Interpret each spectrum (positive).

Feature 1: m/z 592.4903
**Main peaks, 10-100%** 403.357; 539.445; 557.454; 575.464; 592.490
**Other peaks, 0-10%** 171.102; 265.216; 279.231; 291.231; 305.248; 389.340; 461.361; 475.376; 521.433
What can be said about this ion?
Likely formula C36H62O5 ([M+NH4]+, ion C36H66NO5+). tR 2.7 min.
Annotated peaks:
592.490 = C36H66NO5+ (precursor)
557.454 = C36H61O4+ (loss of H2O + NH3)
539.445 = C36H59O3+ (loss of 2 H2O + NH3)
521.433 = C36H57O2+ (loss of H9NO3)
475.376 = C30H51O4+
461.361 = C29H49O4+
403.357 = C27H47O2+
389.340 = C26H45O2+
291.231 = C19H31O2+
279.231 = C18H31O2+

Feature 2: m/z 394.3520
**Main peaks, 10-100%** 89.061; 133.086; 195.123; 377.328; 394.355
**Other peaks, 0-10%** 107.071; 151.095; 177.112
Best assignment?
Likely formula C21H44O5 ([M+NH4]+, ion C21H48NO5+). Class: Organooxygen compounds. tR 2.2 min.
Annotated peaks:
394.355 = C21H48NO5+ (precursor)
377.328 = C21H45O5+ (loss of NH3)
195.123 = C8H19O5+
Ranked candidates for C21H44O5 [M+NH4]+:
2-[2-[2-(2-tridecoxyethoxy)ethoxy]ethoxy]ethanol, CCCCCCCCCCCCCOCCOCCOCCOCCO: 0.26
2-[2-[2-[2-(11-methyldodecoxy)ethoxy]ethoxy]ethoxy]ethanol, CC(C)CCCCCCCCCCOCCOCCOCCOCCO: 0.03
something else: 0.71

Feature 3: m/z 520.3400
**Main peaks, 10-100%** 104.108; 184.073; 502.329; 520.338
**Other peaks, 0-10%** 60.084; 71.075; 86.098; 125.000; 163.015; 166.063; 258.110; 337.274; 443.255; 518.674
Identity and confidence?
Lipid: LPC 18:2 (C26H50NO7P, [M+H]+). tR 1.4 min.
Annotated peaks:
520.338 = C26H51NO7P+ (precursor)
502.329 = C26H49NO6P+ (loss of H2O)
443.255 = C23H40O6P+ (loss of C3H11NO)
337.274 = C21H37O3+
258.110 = C8H21NO6P+
184.073 = C5H15NO4P+
166.063 = C5H13NO3P+
125.000 = C2H6O4P+
104.108 = C5H14NO+

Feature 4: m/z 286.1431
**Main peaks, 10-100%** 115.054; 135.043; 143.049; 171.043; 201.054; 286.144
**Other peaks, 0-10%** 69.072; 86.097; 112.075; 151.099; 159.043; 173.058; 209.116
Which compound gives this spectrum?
Level 2: Piperine | C17H19NO3 | [M+H]+ | O=C(C=CC=Cc1ccc2c(c1)OCO2)N1CCCCC1. Compound class: Alkaloids and derivatives. tR 0.6 min.
Annotated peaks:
286.144 = C17H20NO3+ (precursor)
201.054 = C12H9O3+ (*C(=O)C=CC=Cc1ccc2c(c1)OCO2)
143.049 = C10H7O+
115.054 = C9H7+
112.075 = C6H10NO+ (*C(=O)N1CCCCC1)

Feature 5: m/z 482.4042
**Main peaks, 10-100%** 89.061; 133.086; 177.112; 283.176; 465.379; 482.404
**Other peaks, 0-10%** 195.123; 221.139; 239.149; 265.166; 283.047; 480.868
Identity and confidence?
Likely formula C25H52O7 ([M+NH4]+, ion C25H56NO7+). Class: Organooxygen compounds. tR 2.2 min.
Annotated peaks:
482.404 = C25H56NO7+ (precursor)
465.379 = C25H53O7+ (loss of NH3)
283.176 = C12H27O7+
239.149 = C10H23O6+
Ranked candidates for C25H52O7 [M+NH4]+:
CCCCCCCCCCCCCOCCOCCOCCOCCOCCOCCO: 0.22
CCCCCCCCCCCC(C)OCCOCCOCCOCCOCCOCCO (in silico): 0.10
something else: 0.68

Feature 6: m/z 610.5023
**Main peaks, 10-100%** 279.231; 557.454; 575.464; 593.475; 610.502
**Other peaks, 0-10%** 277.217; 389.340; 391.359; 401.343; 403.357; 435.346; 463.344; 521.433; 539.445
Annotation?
Likely formula C36H64O6 ([M+NH4]+, ion C36H68NO6+). tR 1.9 min.
Annotated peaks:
610.502 = C36H68NO6+ (precursor)
593.475 = C36H65O6+ (loss of NH3)
575.464 = C36H63O5+ (loss of H2O + NH3)
557.454 = C36H61O4+ (loss of 2 H2O + NH3)
539.445 = C36H59O3+ (loss of H9NO3)
521.433 = C36H57O2+ (loss of H11NO4)
435.346 = C27H47O4+
403.357 = C27H47O2+
389.340 = C26H45O2+
279.231 = C18H31O2+

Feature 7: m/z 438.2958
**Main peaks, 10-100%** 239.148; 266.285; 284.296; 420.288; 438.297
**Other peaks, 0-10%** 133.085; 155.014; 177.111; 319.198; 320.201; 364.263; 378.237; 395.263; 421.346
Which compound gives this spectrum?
Level 3: C21H44NO6P | [M+H]+ | LPE O-16:1 or isomer. The chain is known only by its carbons and double bonds. Belongs to ether lysophosphatidylethanolamine. tR 2.0 min.
Annotated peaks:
438.297 = C21H45NO6P+ (precursor)
420.288 = C21H43NO5P+ (loss of H2O)
284.296 = C18H38NO+
266.285 = C18H36N+

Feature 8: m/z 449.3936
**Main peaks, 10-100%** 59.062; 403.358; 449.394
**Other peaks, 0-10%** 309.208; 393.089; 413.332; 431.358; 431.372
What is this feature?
Composition C24H53N2O5+; not identified further. Another ion of the same compound would help confirm this. tR 2.7 min.
Annotated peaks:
449.394 = C24H53N2O5+ (precursor)
59.062 = C2H7N2+

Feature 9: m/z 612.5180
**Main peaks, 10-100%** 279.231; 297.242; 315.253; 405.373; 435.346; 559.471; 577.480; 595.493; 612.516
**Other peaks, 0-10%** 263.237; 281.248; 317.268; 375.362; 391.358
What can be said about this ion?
Likely formula C36H66O6 ([M+NH4]+, ion C36H70NO6+). tR 2.6 min.
Annotated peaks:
612.516 = C36H70NO6+ (precursor)
595.493 = C36H67O6+ (loss of NH3)
577.480 = C36H65O5+ (loss of H2O + NH3)
559.471 = C36H63O4+ (loss of 2 H2O + NH3)
405.373 = C27H49O2+
391.358 = C26H47O2+
375.362 = C26H47O+
317.268 = C18H37O4+
315.253 = C18H35O4+
297.242 = C18H33O3+
281.248 = C18H33O2+
279.231 = C18H31O2+
263.237 = C18H31O+

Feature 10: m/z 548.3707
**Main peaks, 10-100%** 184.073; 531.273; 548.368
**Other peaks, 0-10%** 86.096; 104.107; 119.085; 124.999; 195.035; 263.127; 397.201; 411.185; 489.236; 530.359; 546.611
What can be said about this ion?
lysophosphatidylcholine; LPC 20:2; C28H54NO7P; [M+H]+. tR 2.0 min.
Annotated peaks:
548.368 = C28H55NO7P+ (precursor)
530.359 = C28H53NO6P+ (loss of H2O)
263.127 = C15H19O4+
184.073 = C5H15NO4P+
119.085 = C9H11+
104.107 = C5H14NO+
86.096 = C5H12N+

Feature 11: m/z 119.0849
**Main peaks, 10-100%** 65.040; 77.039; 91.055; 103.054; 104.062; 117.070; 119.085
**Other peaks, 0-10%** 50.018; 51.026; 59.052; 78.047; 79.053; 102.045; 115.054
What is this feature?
Composition C9H11+; not identified further. Class: Benzene and substituted derivatives. tR 0.7 min.
Annotated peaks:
119.085 = C9H11+ (precursor)
104.062 = C8H8+•
103.054 = C8H7+ (loss of CH4)
91.055 = C7H7+ (loss of C2H4)
79.053 = C6H7+ (loss of C3H4)
78.047 = C6H6+•
77.039 = C6H5+ (loss of C3H6)
65.040 = C5H5+ (loss of C4H6)

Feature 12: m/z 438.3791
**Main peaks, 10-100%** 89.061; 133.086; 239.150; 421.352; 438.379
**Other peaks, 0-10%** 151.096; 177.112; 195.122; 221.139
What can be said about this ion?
Likely formula C23H48O6 ([M+NH4]+, ion C23H52NO6+). Class: Organooxygen compounds. tR 2.2 min.
Annotated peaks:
438.379 = C23H52NO6+ (precursor)
421.352 = C23H49O6+ (loss of NH3)
239.150 = C10H23O6+
Ranked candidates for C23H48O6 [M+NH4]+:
2-[2-[2-[2-(2-tridecoxyethoxy)ethoxy]ethoxy]ethoxy]ethanol, CCCCCCCCCCCCCOCCOCCOCCOCCOCCO: 0.20
CCCCCCCCCCCC(C)OCCOCCOCCOCCOCCO (in silico): 0.08
CC(C)CC(C)CCCC(C)CCOCCOCCOCCOCCOCCO: 0.03
something else: 0.69

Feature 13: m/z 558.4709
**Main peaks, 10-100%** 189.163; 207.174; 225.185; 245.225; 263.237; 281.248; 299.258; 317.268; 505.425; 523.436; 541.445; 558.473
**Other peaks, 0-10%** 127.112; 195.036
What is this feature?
Tentative composition C32H64NO6+. tR 1.9 min.
Annotated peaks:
558.473 = C32H64NO6+ (precursor)
541.445 = C32H61O6+ (loss of NH3)
523.436 = C32H59O5+ (loss of H2O + NH3)
505.425 = C32H57O4+ (loss of 2 H2O + NH3)
317.268 = C18H37O4+
299.258 = C18H35O3+
281.248 = C18H33O2+
263.237 = C18H31O+
245.225 = C18H29+
225.185 = C14H25O2+
207.174 = C14H23O+
189.163 = C14H21+

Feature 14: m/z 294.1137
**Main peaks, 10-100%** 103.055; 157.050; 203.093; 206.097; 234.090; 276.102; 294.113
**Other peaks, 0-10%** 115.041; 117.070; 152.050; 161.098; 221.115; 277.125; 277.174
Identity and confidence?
C18H15NO3, seen as [M+H]+; assigned to oxaprozin, O=C(O)CCc1nc(-c2ccccc2)c(-c2ccccc2)o1. Class: Azoles. tR 0.5 min.
Annotated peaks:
294.113 = C18H16NO3+ (precursor)
276.102 = C18H14NO2+ (loss of H2O)
206.097 = C15H12N+ (loss of C3H4O3)
152.050 = C11H6N+
117.070 = C9H9+
103.055 = C8H7+
Ranked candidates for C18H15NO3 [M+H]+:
oxaprozin, O=C(O)CCc1nc(-c2ccccc2)c(-c2ccccc2)o1: 0.99
something else: 0.01

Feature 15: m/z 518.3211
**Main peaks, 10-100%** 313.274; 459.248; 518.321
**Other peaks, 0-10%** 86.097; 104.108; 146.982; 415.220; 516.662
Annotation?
C24H50NO7P, seen as [M+Na]+: LPC 16:0. The spectrum gives chain length, not branching or attachment site. Compound class: lysophosphatidylcholine. tR 1.6 min.
Annotated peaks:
518.321 = C24H50NNaO7P+ (precursor)
459.248 = C21H41NaO7P+ (loss of C3H9N)
313.274 = C19H37O3+
146.982 = C2H5NaO4P+
104.108 = C5H14NO+
86.097 = C5H12N+

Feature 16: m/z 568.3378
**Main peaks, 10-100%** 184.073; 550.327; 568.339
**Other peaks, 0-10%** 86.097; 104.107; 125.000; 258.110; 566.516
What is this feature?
Lipid: LPC 22:6 (C30H50NO7P, [M+H]+). tR 1.2 min.
Annotated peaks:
568.339 = C30H51NO7P+ (precursor)
550.327 = C30H49NO6P+ (loss of H2O)
184.073 = C5H15NO4P+
125.000 = C2H6O4P+
104.107 = C5H14NO+

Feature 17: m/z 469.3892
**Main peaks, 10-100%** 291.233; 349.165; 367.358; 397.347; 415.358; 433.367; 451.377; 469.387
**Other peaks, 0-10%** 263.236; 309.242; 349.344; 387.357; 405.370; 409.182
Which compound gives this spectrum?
Likely formula C28H52O5 ([M+H]+, ion C28H53O5+). tR 1.5 min.
Annotated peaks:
469.387 = C28H53O5+ (precursor)
451.377 = C28H51O4+ (loss of H2O)
433.367 = C28H49O3+ (loss of 2 H2O)
415.358 = C28H47O2+ (loss of 3 H2O)
397.347 = C28H45O+ (loss of H8O4)
367.358 = C24H47O2+
309.242 = C19H33O3+
263.236 = C18H31O+

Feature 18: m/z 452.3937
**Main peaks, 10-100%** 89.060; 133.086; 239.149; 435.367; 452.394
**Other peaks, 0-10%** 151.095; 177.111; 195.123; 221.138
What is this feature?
Likely formula C24H50O6 ([M+NH4]+, ion C24H54NO6+). Class: Organooxygen compounds. tR 2.6 min.
Annotated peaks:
452.394 = C24H54NO6+ (precursor)
435.367 = C24H51O6+ (loss of NH3)
239.149 = C10H23O6+
Ranked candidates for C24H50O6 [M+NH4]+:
CCCCCCCCCCCCCCOCCOCCOCCOCCOCCO: 0.43
CCCCCCCCCCCCC(C)OCCOCCOCCOCCOCCO (in silico): 0.05
something else: 0.52

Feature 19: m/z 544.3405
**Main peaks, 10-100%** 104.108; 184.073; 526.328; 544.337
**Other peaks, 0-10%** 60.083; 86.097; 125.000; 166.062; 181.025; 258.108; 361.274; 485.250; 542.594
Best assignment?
LPC 20:4, C28H50NO7P, [M+H]+; lysophosphatidylcholine by its class-specific fragments. tR 1.3 min.
Annotated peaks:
544.337 = C28H51NO7P+ (precursor)
526.328 = C28H49NO6P+ (loss of H2O)
184.073 = C5H15NO4P+
125.000 = C2H6O4P+
104.108 = C5H14NO+
86.097 = C5H12N+

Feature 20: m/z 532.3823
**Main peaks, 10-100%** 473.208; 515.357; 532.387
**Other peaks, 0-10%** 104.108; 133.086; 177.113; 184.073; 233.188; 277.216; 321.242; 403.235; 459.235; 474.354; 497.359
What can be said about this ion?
Composition C28H54NO8+; not identified further. Class: Benzene and substituted derivatives. tR 1.2 min.
Annotated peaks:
532.387 = C28H54NO8+ (precursor)
515.357 = C28H51O8+ (loss of NH3)
403.235 = C20H35O8+
277.216 = C18H29O2+
184.073 = C9H12O4+•

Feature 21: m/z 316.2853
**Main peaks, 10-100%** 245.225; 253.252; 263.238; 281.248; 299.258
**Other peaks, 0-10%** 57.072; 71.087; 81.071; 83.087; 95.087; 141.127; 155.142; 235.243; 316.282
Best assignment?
Tentative composition C18H38NO3+. tR 1.1 min.
Annotated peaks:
316.282 = C18H38NO3+ (precursor)
299.258 = C18H35O3+ (loss of NH3)
281.248 = C18H33O2+ (loss of H2O + NH3)
263.238 = C18H31O+ (loss of 2 H2O + NH3)
253.252 = C17H33O+ (loss of CH5NO2)
245.225 = C18H29+ (loss of H9NO3)
235.243 = C17H31+ (loss of CH7NO3)
141.127 = C9H17O+
95.087 = C7H11+
83.087 = C6H11+
81.071 = C6H9+

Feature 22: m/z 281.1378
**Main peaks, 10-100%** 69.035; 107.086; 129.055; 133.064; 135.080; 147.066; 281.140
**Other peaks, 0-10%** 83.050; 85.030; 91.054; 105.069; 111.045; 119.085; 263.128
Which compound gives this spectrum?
Composition C15H21O5+; not identified further. tR 0.7 min.
Annotated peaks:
281.140 = C15H21O5+ (precursor)
263.128 = C15H19O4+ (loss of H2O)
147.066 = C6H11O4+
135.080 = C9H11O+
129.055 = C6H9O3+
111.045 = C6H7O2+
107.086 = C8H11+
105.069 = C8H9+
91.054 = C7H7+
83.050 = C5H7O+

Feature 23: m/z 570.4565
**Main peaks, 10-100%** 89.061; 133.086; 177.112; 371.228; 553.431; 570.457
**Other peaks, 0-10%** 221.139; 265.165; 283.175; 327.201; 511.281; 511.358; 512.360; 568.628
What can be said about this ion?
Likely formula C29H60O9 ([M+NH4]+, ion C29H64NO9+). Class: Organooxygen compounds. tR 2.0 min.
Annotated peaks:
570.457 = C29H64NO9+ (precursor)
553.431 = C29H61O9+ (loss of NH3)
371.228 = C16H35O9+
327.201 = C14H31O8+
283.175 = C12H27O7+
221.139 = C10H21O5+
177.112 = C8H17O4+
133.086 = C6H13O3+
89.061 = C4H9O2+
Ranked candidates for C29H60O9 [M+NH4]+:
CCCCCCCCCCCC(C)OCCOCCOCCOCCOCCOCCOCCOCCO: 0.23
CCCCCCCCCCCCCOCCOCCOCCOCCOCCOCCOCCOCCO: 0.06
CCCCCCC(CCCCCC)OCCOCCOCCOCCOCCOCCOCCOCCO (in silico): 0.03
something else: 0.68

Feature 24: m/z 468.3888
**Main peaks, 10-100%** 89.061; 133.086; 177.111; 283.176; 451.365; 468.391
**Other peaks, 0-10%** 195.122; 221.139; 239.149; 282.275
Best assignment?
Likely formula C24H50O7 ([M+NH4]+, ion C24H54NO7+). Class: Organooxygen compounds. tR 1.7 min.
Annotated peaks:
468.391 = C24H54NO7+ (precursor)
451.365 = C24H51O7+ (loss of NH3)
283.176 = C12H27O7+
Ranked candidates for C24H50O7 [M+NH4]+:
Hexaethylene glycol monododecyl ether, CCCCCCCCCCCCOCCOCCOCCOCCOCCOCCO: 0.45
CCCCCCCCCCC(C)OCCOCCOCCOCCOCCOCCO (in silico): 0.04
CCCCCCCC(CCCC)OCCOCCOCCOCCOCCOCCO: 0.03
something else: 0.48

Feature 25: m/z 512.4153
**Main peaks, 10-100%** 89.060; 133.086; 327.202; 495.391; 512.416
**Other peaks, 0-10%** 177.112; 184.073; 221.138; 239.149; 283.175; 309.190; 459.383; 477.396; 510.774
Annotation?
Likely formula C26H54O8 ([M+NH4]+, ion C26H58NO8+). Class: Organooxygen compounds. tR 1.7 min.
Annotated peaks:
512.416 = C26H58NO8+ (precursor)
495.391 = C26H55O8+ (loss of NH3)
327.202 = C14H31O8+
283.175 = C12H27O7+
221.138 = C10H21O5+
177.112 = C8H17O4+
133.086 = C6H13O3+
89.060 = C4H9O2+
Ranked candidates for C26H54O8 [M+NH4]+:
Dodecylheptaglycol, CCCCCCCCCCCCOCCOCCOCCOCCOCCOCCOCCO: 0.18
CCCCCCCCCCC(C)OCCOCCOCCOCCOCCOCCOCCO (in silico): 0.07
CCCCCCCC(CCCC)OCCOCCOCCOCCOCCOCCOCCO: 0.06
something else: 0.69

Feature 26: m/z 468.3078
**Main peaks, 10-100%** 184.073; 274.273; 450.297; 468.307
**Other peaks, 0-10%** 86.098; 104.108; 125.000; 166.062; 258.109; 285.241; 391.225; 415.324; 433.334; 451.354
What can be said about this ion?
Fragments are those of a lysophosphatidylcholine. Mass fits LPC 14:0, C22H46NO7P, as [M+H]+. tR 1.1 min.
Annotated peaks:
468.307 = C22H47NO7P+ (precursor)
450.297 = C22H45NO6P+ (loss of H2O)
285.241 = C17H33O3+
274.273 = C16H36NO2+
184.073 = C5H15NO4P+
125.000 = C2H6O4P+
104.108 = C5H14NO+

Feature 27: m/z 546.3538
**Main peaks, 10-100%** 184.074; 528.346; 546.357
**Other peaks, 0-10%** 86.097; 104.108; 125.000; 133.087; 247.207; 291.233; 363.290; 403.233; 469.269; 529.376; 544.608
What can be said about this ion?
LPC 20:3, C28H52NO7P, [M+H]+; lysophosphatidylcholine by its class-specific fragments. tR 1.5 min.
Annotated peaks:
546.357 = C28H53NO7P+ (precursor)
528.346 = C28H51NO6P+ (loss of H2O)
184.074 = C5H15NO4P+
125.000 = C2H6O4P+
104.108 = C5H14NO+

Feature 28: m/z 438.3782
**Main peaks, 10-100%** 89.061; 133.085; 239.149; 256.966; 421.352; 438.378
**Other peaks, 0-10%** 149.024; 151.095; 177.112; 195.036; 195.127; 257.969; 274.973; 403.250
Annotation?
Likely formula C23H48O6 ([M+NH4]+, ion C23H52NO6+). Class: Organooxygen compounds. tR 0.1 min.
Annotated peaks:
438.378 = C23H52NO6+ (precursor)
421.352 = C23H49O6+ (loss of NH3)
239.149 = C10H23O6+
Ranked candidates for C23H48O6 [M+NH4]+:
2-[2-[2-[2-(2-tridecoxyethoxy)ethoxy]ethoxy]ethoxy]ethanol, CCCCCCCCCCCCCOCCOCCOCCOCCOCCO: 0.20
CCCCCCCCCCCC(C)OCCOCCOCCOCCOCCO (in silico): 0.08
CC(C)CC(C)CCCC(C)CCOCCOCCOCCOCCOCCO: 0.03
something else: 0.69

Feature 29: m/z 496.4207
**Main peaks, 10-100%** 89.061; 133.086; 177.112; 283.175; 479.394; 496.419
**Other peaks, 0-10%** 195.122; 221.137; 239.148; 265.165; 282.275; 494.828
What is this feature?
Likely formula C26H54O7 ([M+NH4]+, ion C26H58NO7+). Class: Organooxygen compounds. tR 2.5 min.
Annotated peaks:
496.419 = C26H58NO7+ (precursor)
479.394 = C26H55O7+ (loss of NH3)
283.175 = C12H27O7+
Ranked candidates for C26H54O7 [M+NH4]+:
3,6,9,12,15,18-Hexaoxadotriacontan-1-ol, CCCCCCCCCCCCCCOCCOCCOCCOCCOCCOCCO: 0.30
CCCCCCCCCCCCC(C)OCCOCCOCCOCCOCCOCCO (in silico): 0.07
something else: 0.63

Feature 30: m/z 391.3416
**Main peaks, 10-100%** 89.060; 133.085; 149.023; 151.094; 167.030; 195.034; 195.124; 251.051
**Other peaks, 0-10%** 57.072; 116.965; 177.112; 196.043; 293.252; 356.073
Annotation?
Composition C22H47O5+; not identified further. Another ion of the same compound would help confirm this. tR 2.7 min.
Annotated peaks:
195.124 = C8H19O5+

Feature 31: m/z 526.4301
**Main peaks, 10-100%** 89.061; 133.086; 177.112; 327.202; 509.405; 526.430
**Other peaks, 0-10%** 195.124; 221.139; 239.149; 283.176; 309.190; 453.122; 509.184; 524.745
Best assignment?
Likely formula C27H56O8 ([M+NH4]+, ion C27H60NO8+). Class: Organooxygen compounds. tR 2.0 min.
Annotated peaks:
526.430 = C27H60NO8+ (precursor)
509.405 = C27H57O8+ (loss of NH3)
327.202 = C14H31O8+
283.176 = C12H27O7+
239.149 = C10H23O6+

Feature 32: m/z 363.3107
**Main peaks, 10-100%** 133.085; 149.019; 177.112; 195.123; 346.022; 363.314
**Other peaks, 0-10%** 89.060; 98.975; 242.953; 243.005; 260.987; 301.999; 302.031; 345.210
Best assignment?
Likely formula C20H42O5 ([M+H]+, ion C20H43O5+). Class: Organooxygen compounds. tR 1.8 min.
Annotated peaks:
363.314 = C20H43O5+ (precursor)
195.123 = C8H19O5+
Ranked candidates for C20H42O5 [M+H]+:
3,6,9,12-Tetraoxatetracosan-1-ol, CCCCCCCCCCCCOCCOCCOCCOCCO: 0.32
something else: 0.68

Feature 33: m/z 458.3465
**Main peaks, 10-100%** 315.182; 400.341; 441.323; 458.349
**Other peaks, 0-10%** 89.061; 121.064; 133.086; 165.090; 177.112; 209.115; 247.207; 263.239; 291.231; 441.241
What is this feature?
Likely formula C25H44O6 ([M+NH4]+, ion C25H48NO6+). Class: Benzene and substituted derivatives. tR 1.5 min.
Annotated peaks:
458.349 = C25H48NO6+ (precursor)
441.323 = C25H45O6+ (loss of NH3)
400.341 = C23H46NO4+ (loss of C2H2O2)
315.182 = C16H27O6+
247.207 = C17H27O+
121.064 = C8H9O+
Ranked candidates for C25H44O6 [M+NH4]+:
CCCCCCC(C)(C)c1ccc(OCCOCCOCCOCCOCCO)cc1: 0.50
CCCCCCCCCc1ccc(OCCOCCOCCOCCOCCO)cc1: 0.06
CCC(C)CCC(CC)c1ccc(OCCOCCOCCOCCOCCO)cc1: 0.04
CCCCCC(C)(CC)c1ccc(OCCOCCOCCOCCOCCO)cc1: 0.04
something else: 0.36

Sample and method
Run type: pooled QC
Method: positive ion mode
Project: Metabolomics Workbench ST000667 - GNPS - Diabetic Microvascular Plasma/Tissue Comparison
Tags: Metabolomics Workbench, ST000667, MS analysis
